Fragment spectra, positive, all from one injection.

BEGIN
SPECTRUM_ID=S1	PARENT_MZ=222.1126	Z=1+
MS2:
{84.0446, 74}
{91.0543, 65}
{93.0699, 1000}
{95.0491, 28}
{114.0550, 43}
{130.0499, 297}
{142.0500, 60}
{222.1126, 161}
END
Ion formula C12H16NO3+; adduct and structure open. Likely class: Carboxylic acids and derivatives. Estimated probability 1.00. Retention time: 324 s.
Annotated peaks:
222.1126: C12H16NO3+ (precursor)
142.0500: C6H8NO3+ (loss of C6H8)
130.0499: C5H8NO3+ (loss of C7H8)
114.0550: C5H8NO2+ (loss of C7H8O)
93.0699: C7H9+ (loss of C5H7NO3)
91.0543: C7H7+ (loss of C5H9NO3)
84.0446: C4H6NO+ (loss of C8H10O2)

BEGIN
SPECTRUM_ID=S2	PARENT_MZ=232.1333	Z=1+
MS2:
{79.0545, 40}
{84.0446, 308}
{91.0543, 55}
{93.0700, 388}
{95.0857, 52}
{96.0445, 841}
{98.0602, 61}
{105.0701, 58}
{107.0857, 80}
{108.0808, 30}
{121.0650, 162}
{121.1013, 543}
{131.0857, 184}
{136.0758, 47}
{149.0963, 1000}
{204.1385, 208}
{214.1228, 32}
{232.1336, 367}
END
C14H18NO2+; most likely C14H17NO2 as [M+H]+. No structure assigned. Estimated probability 0.83. Retention time: 324 s.
Annotated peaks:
232.1336: C14H18NO2+ (precursor)
204.1385: C13H18NO+ (loss of CO)
149.0963: C10H13O+ (loss of C4H5NO)
136.0758: C8H10NO+ (loss of C6H8O)
131.0857: C10H11+ (loss of C4H7NO2)
121.0650: C8H9O+ (loss of C6H9NO)
107.0857: C8H11+ (loss of C6H7NO2)
105.0701: C8H9+ (loss of C6H9NO2)
98.0602: C5H8NO+ (loss of C9H10O)
96.0445: C5H6NO+ (loss of C9H12O)
95.0857: C7H11+ (loss of C7H7NO2)
93.0700: C7H9+ (loss of C7H9NO2)
91.0543: C7H7+ (loss of C7H11NO2)
84.0446: C4H6NO+ (loss of C10H12O)
79.0545: C6H7+ (loss of C8H11NO2)

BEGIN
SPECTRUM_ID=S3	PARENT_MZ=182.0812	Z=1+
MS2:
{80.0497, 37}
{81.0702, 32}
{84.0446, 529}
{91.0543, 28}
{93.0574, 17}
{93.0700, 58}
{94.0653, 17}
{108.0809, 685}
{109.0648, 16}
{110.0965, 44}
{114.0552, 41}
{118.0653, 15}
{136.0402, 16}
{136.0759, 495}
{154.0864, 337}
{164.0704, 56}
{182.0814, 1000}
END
Ion formula C9H12NO3+; adduct and structure open. Estimated probability 0.93. Retention time: 325 s.
Annotated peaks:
182.0814: C9H12NO3+ (precursor)
164.0704: C9H10NO2+ (loss of H2O)
154.0864: C8H12NO2+ (loss of CO)
136.0759: C8H10NO+ (loss of CH2O2)
114.0552: C5H8NO2+ (loss of C4H4O)
110.0965: C7H12N+ (loss of C2O3)
108.0809: C7H10N+ (loss of C2H2O3)
93.0700: C7H9+ (loss of C2H3NO3)
91.0543: C7H7+ (loss of C2H5NO3)
84.0446: C4H6NO+ (loss of C5H6O2)
81.0702: C6H9+ (loss of C3H3NO3)
80.0497: C5H6N+ (loss of C4H6O3)

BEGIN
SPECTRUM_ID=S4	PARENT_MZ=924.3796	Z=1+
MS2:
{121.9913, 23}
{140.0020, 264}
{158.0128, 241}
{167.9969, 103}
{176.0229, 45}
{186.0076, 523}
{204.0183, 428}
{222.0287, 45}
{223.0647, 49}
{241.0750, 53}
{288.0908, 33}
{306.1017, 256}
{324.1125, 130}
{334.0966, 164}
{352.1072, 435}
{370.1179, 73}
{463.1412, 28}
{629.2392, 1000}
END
No annotation. Retention time: 326 s.

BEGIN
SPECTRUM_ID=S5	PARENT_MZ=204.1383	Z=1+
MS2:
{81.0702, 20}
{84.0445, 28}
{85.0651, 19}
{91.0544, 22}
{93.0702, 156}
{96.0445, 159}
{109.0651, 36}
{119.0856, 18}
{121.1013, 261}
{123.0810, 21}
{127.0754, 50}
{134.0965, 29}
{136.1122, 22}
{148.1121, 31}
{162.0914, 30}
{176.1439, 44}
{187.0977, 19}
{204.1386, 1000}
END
Ion formula C13H18NO+; adduct and structure open. Estimated probability 0.96. Retention time: 327 s.
Annotated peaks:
204.1386: C13H18NO+ (precursor)
176.1439: C12H18N+ (loss of CO)
162.0914: C10H12NO+ (loss of C3H6)
148.1121: C10H14N+ (loss of C3H4O)
136.1122: C9H14N+ (loss of C4H4O)
134.0965: C9H12N+ (loss of C4H6O)
123.0810: C8H11O+ (loss of C5H7N)
119.0856: C9H11+ (loss of C4H7NO)
109.0651: C7H9O+ (loss of C6H9N)
96.0445: C5H6NO+ (loss of C8H12)
93.0702: C7H9+ (loss of C6H9NO)
91.0544: C7H7+ (loss of C6H11NO)
85.0651: C5H9O+ (loss of C8H9N)
84.0445: C4H6NO+ (loss of C9H12)
81.0702: C6H9+ (loss of C7H9NO)

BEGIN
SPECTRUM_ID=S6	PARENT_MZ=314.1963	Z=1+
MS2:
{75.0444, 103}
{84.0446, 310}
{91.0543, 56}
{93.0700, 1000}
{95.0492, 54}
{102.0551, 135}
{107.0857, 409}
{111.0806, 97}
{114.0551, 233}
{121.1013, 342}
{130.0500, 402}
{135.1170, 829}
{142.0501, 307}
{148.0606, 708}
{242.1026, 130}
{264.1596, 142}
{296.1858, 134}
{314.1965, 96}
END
C16H28NO5+; most likely C16H27NO5 as [M+H]+. No structure assigned. Likely class: Carboxylic acids and derivatives. Estimated probability 0.89. Retention time: 328 s.
Annotated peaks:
314.1965: C16H28NO5+ (precursor)
296.1858: C16H26NO4+ (loss of H2O)
264.1596: C15H22NO3+ (loss of CH6O2)
242.1026: C11H16NO5+ (loss of C5H12)
148.0606: C5H10NO4+ (loss of C11H18O)
142.0501: C6H8NO3+ (loss of C10H20O2)
135.1170: C10H15+ (loss of C6H13NO5)
130.0500: C5H8NO3+ (loss of C11H20O2)
114.0551: C5H8NO2+
111.0806: C7H11O+
107.0857: C8H11+
102.0551: C4H8NO2+
95.0492: C6H7O+
93.0700: C7H9+
91.0543: C7H7+
84.0446: C4H6NO+
75.0444: C3H7O2+

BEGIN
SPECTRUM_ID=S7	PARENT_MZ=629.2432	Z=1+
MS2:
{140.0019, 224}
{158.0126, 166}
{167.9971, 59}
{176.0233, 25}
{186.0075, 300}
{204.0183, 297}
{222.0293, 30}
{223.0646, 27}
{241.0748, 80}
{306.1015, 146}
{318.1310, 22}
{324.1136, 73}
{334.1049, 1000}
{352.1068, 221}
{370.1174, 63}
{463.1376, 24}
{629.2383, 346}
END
Unassigned. Retention time: 328 s.

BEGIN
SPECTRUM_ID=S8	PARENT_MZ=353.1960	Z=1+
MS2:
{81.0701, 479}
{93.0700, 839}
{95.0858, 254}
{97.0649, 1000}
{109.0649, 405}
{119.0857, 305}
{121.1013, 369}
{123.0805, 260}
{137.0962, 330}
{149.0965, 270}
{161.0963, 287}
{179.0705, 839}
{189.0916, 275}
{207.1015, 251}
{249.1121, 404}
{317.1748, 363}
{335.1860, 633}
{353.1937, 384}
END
Ion formula probably C19H29O6+. Estimated probability 0.85. Retention time: 329 s.
Annotated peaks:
353.1937: C19H29O6+ (precursor)
335.1860: C19H27O5+ (loss of H2O)
317.1748: C19H25O4+ (loss of 2 H2O)
249.1121: C14H17O4+ (loss of C5H12O2)
207.1015: C12H15O3+ (loss of C7H14O3)
189.0916: C12H13O2+ (loss of C7H16O4)
179.0705: C10H11O3+ (loss of C9H18O3)
161.0963: C11H13O+ (loss of C8H16O5)
149.0965: C10H13O+
123.0805: C8H11O+
119.0857: C9H11+
109.0649: C7H9O+
97.0649: C6H9O+
95.0858: C7H11+
93.0700: C7H9+
81.0701: C6H9+

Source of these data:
MS platform: Q Exactive
Study design: Cultures of the diatom Pseudo-nitzschia cuspidata treated with jasmonic acid were analysed by LC-MS on a Q Exactive, alongside domoic acid and related standards, blanks and QC runs.
Method: Q Exactive
Run type: standard
Material: 7'-COOH-L-NGG
Study: 220420 PcuspJA EnvMetabOrbi
Accession: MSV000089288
